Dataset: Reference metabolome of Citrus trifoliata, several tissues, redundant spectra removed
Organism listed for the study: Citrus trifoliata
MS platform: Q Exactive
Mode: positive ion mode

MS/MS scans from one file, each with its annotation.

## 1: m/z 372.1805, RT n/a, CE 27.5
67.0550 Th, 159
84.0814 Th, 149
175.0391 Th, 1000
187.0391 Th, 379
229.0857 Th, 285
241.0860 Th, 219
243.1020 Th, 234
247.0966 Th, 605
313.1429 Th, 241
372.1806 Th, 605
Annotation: Ion formula C21H26NO5+; adduct and structure open.
Peak assignments: 67.0550 C5H7+ | 84.0814 C5H10N+ | 175.0391 C10H7O3+ | 187.0391 C11H7O3+ | 229.0857 C14H13O3+ | 241.0860 C15H13O3+ | 243.1020 C15H15O3+ | 247.0966 C14H15O4+ | 372.1806 precursor

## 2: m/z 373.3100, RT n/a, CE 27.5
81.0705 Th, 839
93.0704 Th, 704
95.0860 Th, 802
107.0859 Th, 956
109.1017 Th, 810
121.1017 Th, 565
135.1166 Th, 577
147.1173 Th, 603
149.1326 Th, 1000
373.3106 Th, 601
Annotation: Ion formula C25H41O2+; adduct and structure open. Class: Prenol lipids.
Peak assignments: 81.0705 C6H9+ | 93.0704 C7H9+ | 95.0860 C7H11+ | 107.0859 C8H11+ | 109.1017 C8H13+ | 121.1017 C9H13+ | 135.1166 C10H15+ | 147.1173 C11H15+ | 149.1326 C11H17+ | 373.3106 precursor

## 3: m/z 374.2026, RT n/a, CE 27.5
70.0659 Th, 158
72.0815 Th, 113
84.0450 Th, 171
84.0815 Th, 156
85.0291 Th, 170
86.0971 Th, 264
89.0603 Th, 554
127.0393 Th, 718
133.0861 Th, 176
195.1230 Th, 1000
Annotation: Ion formula C14H32NO10+; adduct and structure open. Class: Organooxygen compounds.
Peak assignments: 85.0291 C4H5O2+ | 89.0603 C4H9O2+ | 127.0393 C6H7O3+ | 133.0861 C6H13O3+ | 195.1230 C8H19O5+

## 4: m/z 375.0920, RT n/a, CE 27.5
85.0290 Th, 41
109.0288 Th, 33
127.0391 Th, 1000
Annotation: Ion formula C15H19O11+; adduct and structure open.
Peak assignments: 85.0290 C4H5O2+ | 127.0391 C6H7O3+

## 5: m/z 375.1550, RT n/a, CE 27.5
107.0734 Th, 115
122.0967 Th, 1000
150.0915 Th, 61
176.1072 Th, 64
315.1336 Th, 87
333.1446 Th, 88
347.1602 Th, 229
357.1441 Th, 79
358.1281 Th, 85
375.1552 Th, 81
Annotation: C19H23N2O6+; most likely C19H22N2O6 as [M+H]+. No structure assigned.
Peak assignments: 107.0734 C7H9N+• | 122.0967 C8H12N+ | 150.0915 C9H12NO+ | 176.1072 C11H14NO+ | 315.1336 C17H19N2O4+ | 333.1446 C17H21N2O5+ | 347.1602 C18H23N2O5+ | 357.1441 C19H21N2O5+ | 358.1281 C19H20NO6+ | 375.1552 precursor
